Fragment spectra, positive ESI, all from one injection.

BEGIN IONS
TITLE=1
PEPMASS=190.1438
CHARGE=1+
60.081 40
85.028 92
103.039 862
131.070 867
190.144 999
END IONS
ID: The ion is C9H20NO3+. Eluted at 18 s.
Peak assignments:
60.081: C3H10N+
85.028: C4H5O2+
103.039: C4H7O3+ loss of C5H13N
131.070: C6H11O3+ loss of C3H9N
190.144: precursor

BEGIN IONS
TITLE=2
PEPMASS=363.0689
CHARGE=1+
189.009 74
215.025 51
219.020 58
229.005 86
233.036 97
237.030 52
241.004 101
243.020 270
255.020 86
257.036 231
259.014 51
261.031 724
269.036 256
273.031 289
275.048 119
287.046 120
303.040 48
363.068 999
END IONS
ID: No confident match or formula. Eluted at 18 s.

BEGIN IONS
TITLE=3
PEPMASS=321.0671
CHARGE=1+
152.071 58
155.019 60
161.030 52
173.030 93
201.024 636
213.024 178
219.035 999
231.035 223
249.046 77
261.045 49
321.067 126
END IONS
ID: No annotation. Eluted at 22 s.

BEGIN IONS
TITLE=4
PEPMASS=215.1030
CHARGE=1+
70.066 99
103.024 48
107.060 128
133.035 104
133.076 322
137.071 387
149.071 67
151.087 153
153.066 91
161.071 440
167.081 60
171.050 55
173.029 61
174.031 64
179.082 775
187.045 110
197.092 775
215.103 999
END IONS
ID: C9H15N2O4+; most likely C9H14N2O4 as [M+H]+. No structure assigned. Eluted at 22 s.
Peak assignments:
70.066: C4H8N+
107.060: C6H7N2+
133.076: C8H9N2+ loss of CH6O4
137.071: C7H9N2O+ loss of C2H6O3
149.071: C8H9N2O+ loss of CH6O3
151.087: C8H11N2O+ loss of CH2O2 + H2O
153.066: C7H9N2O2+ loss of C2H6O2
161.071: C9H9N2O+ loss of 3 H2O
167.081: C8H11N2O2+ loss of CH4O2
179.082: C9H11N2O2+ loss of 2 H2O
197.092: C9H13N2O3+ loss of H2O
215.103: precursor

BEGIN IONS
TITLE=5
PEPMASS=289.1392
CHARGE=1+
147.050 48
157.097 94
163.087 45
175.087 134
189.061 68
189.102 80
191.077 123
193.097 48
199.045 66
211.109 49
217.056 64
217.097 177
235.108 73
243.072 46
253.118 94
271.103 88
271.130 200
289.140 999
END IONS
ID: C12H21N2O6+; most likely C12H20N2O6 as [M+H]+. No structure assigned. Eluted at 24 s.
Peak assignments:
157.097: C7H13N2O2+
163.087: C9H11N2O+
175.087: C10H11N2O+
189.102: C11H13N2O+
193.097: C10H13N2O2+ loss of C2H8O4
211.109: C10H15N2O3+ loss of C2H6O3
217.097: C12H13N2O2+ loss of H8O4
235.108: C12H15N2O3+ loss of 3 H2O
253.118: C12H17N2O4+ loss of 2 H2O
271.130: C12H19N2O5+ loss of H2O
289.140: precursor

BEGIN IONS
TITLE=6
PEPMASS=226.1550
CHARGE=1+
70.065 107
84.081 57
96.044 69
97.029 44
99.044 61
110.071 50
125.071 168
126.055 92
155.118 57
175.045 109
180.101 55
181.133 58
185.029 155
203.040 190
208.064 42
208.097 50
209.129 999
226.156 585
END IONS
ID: Ion formula probably C11H20N3O2+. Eluted at 24 s.
Peak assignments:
70.065: C4H8N+
84.081: C5H10N+
96.044: C5H6NO+
97.029: C5H5O2+
99.044: C5H7O2+
110.071: C5H8N3+
125.071: C6H9N2O+
126.055: C6H8NO2+
155.118: C8H15N2O+ loss of C3H5NO
180.101: C10H14NO2+ loss of CH6N2
181.133: C10H17N2O+ loss of CH3NO
209.129: C11H17N2O2+ loss of NH3
226.156: precursor

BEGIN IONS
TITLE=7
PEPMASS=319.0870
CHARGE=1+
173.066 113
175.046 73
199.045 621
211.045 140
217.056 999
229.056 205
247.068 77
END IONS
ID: Unassigned. Eluted at 25 s.

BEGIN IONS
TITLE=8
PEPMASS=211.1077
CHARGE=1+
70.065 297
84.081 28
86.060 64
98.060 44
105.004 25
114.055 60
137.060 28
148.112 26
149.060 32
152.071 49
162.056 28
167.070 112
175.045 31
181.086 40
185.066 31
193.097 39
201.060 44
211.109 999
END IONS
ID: The ion is C10H15N2O3+. Class: Carboxylic acids and derivatives. Eluted at 26 s.
Peak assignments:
70.065: C4H8N+
84.081: C5H10N+
86.060: C4H8NO+
98.060: C5H8NO+
114.055: C5H8NO2+ loss of C5H7NO
137.060: C8H9O2+ loss of C2H6N2O
149.060: C9H9O2+ loss of CH6N2O
152.071: C8H10NO2+ loss of C2H5NO
162.056: C9H8NO2+ loss of CH7NO
167.070: C9H11O3+ loss of CH4N2
193.097: C10H13N2O2+ loss of H2O
211.109: precursor

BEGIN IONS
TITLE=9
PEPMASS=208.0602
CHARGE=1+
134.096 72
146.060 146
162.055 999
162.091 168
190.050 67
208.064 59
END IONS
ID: C10H10NO4+; most likely C10H9NO4 as [M+H]+. No structure assigned. Eluted at 35 s.
Possible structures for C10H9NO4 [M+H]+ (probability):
2-(6-hydroxy-2-oxo-1,3-dihydroindol-3-yl)acetic acid, O=C(O)CC1C(=O)Nc2cc(O)ccc21: 8%
2-(7-hydroxy-2-oxo-1,3-dihydroindol-3-yl)acetic acid, O=C(O)CC1C(=O)Nc2c(O)cccc21: 7%
2-(5-hydroxy-2-oxo-1,3-dihydroindol-3-yl)acetic acid, O=C(O)CC1C(=O)Nc2ccc(O)cc21 (in silico): 5%
none of these: 80%
Peak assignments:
146.060: C9H8NO+ loss of CH2O3
162.055: C9H8NO2+ loss of CH2O2
190.050: C10H8NO3+ loss of H2O

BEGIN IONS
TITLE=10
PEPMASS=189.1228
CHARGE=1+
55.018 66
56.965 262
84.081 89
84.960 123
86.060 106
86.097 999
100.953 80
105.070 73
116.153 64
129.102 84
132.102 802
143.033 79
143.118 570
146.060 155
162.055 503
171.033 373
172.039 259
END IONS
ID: C8H17N2O3+; most likely C8H16N2O3 as [M+H]+. No structure assigned. Class: Carboxylic acids and derivatives. Eluted at 39 s.
Possible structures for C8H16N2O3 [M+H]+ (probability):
Gly-Leu, CC(C)CC(NC(=O)CN)C(=O)O: 30%
Gly-Ile, CCC(C)C(NC(=O)CN)C(=O)O: 5%
none of these: 65%
Peak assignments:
55.018: C3H3O+
84.081: C5H10N+
86.060: C4H8NO+
86.097: C5H12N+
129.102: C6H13N2O+ loss of C2H4O2
132.102: C6H14NO2+ loss of C2H3NO
143.118: C7H15N2O+ loss of CH2O2

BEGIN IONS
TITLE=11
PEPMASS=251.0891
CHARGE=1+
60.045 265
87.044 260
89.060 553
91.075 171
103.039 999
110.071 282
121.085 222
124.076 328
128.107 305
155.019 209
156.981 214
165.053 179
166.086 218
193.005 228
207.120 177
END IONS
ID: The ion is C11H16NaO5+. May be an in-source fragment. Eluted at 43 s.
Peak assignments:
87.044: C4H7O2+
89.060: C4H9O2+
91.075: C4H11O2+
103.039: C4H7O3+
121.085: C5H13O3+
165.053: C7H10NaO3+ loss of C4H6O2

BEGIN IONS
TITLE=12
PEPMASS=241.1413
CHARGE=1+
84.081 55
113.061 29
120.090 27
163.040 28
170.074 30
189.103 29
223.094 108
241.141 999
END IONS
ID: No confident match or formula. Eluted at 75 s.

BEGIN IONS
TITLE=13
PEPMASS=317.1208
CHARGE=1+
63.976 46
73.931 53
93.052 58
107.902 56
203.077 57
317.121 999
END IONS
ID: Unknown. Eluted at 97 s.

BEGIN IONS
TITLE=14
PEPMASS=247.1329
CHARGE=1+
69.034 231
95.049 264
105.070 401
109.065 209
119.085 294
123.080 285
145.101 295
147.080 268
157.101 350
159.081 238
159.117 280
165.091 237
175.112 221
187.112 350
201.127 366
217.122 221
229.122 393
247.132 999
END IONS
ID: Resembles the [M+H]+ spectrum of Rupestonic acid (C=C(C(=O)O)C1CCC(C)C2CC(=O)C(C)=C2C1, m/z 249.1485); the precursor differs by -H2. Formula C15H18O3, [M+H]+. The link is tentative. Eluted at 135 s.
Peak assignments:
69.034: C4H5O+
95.049: C6H7O+
105.070: C8H9+
109.065: C7H9O+
119.085: C9H11+
123.080: C8H11O+
145.101: C11H13+
147.080: C10H11O+
157.101: C12H13+ loss of C3H6O3
159.081: C11H11O+ loss of C4H8O2
159.117: C12H15+ loss of C3H4O3
175.112: C12H15O+ loss of C3H4O2
187.112: C13H15O+ loss of C2H4O2
201.127: C14H17O+ loss of CH2O2
229.122: C15H17O2+ loss of H2O
247.132: precursor

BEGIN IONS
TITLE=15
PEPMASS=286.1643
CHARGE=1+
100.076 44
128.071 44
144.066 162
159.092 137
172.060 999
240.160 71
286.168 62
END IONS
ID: C14H24NO5+; most likely C14H23NO5 as [M+H]+. No structure assigned. Class: Carboxylic acids and derivatives. Eluted at 138 s.
Peak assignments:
100.076: C5H10NO+
128.071: C6H10NO2+
144.066: C6H10NO3+
172.060: C7H10NO4+
240.160: C13H22NO3+ loss of CH2O2
286.168: precursor

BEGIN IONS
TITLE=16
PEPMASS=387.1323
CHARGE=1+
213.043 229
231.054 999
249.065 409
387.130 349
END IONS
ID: Not annotated. Eluted at 150 s.

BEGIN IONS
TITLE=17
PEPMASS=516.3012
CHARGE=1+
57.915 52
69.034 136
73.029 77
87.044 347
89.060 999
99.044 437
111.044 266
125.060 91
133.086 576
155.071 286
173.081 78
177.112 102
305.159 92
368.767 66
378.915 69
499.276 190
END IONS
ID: Ion formula probably C22H46NO12+. Eluted at 152 s.
Possible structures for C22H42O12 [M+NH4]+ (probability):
OCCOCCOCCOCCOC1COC2C(OCCOCCOCCOCCO)COC12: 28%
O=C(CCCCC(=O)OCCOCCOCCOCCO)OCCOCCOCCOCCO: 6%
OCCOCCOCCOCCOCCOC1COC2C(OCCOCCOCCO)COC12 (in silico): 3%
none of these: 63%
Peak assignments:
69.034: C4H5O+
73.029: C3H5O2+
87.044: C4H7O2+
89.060: C4H9O2+
99.044: C5H7O2+
111.044: C6H7O2+
125.060: C7H9O2+
133.086: C6H13O3+
155.071: C8H11O3+
173.081: C8H13O4+
177.112: C8H17O4+
499.276: C22H43O12+ loss of NH3

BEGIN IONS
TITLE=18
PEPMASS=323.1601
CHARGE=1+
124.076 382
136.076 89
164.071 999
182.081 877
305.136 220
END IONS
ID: Ion formula probably C16H23N2O5+. Eluted at 158 s.
Peak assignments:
124.076: C7H10NO+
136.076: C8H10NO+
164.071: C9H10NO2+
182.081: C9H12NO3+

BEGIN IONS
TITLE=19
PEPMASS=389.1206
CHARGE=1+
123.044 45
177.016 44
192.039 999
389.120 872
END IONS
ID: C18H22NaO8+; most likely C18H22O8 as [M+Na]+. No structure assigned. Eluted at 160 s.
Possible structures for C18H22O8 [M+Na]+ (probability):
COc1cc(C(O)C(CO)Oc2c(OC)cc(O)cc2OC)ccc1O: 15%
COc1cc(C(O)COc2c(OC)cc(O)cc2OC)cc(OC)c1O (in silico): 3%
none of these: 82%
Peak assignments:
123.044: C7H7O2+
177.016: C7H6NaO4+
192.039: C8H9NaO4+•
389.120: precursor

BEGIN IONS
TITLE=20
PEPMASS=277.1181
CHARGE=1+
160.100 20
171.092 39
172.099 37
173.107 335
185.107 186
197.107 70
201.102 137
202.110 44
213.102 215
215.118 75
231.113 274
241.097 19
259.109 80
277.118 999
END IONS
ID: C14H17N2O4+; most likely C14H16N2O4 as [M+H]+. No structure assigned. Eluted at 172 s.
Peak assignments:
171.092: C11H11N2+
172.099: C11H12N2+•
173.107: C11H13N2+
185.107: C12H13N2+ loss of C2H4O4
197.107: C13H13N2+ loss of CH4O4
201.102: C12H13N2O+ loss of C2H4O3
202.110: C12H14N2O+•
213.102: C13H13N2O+ loss of CH2O2 + H2O
215.118: C13H15N2O+ loss of CH2O3
231.113: C13H15N2O2+ loss of CH2O2
241.097: C14H13N2O2+ loss of 2 H2O
259.109: C14H15N2O3+ loss of H2O
277.118: precursor

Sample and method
Source: Homo sapiens
Mass spectrometer: Q Exactive
Run details: material: feces swab; time: day 21; treatment: bacteriophage therapy with antibiotics; method: C18 reverse phase, positive ESI, Q Exactive; clinical group: Staphylococcus aureus device infection; extract: ethanol-water (9:1)
Title: Bacteriophage
Repository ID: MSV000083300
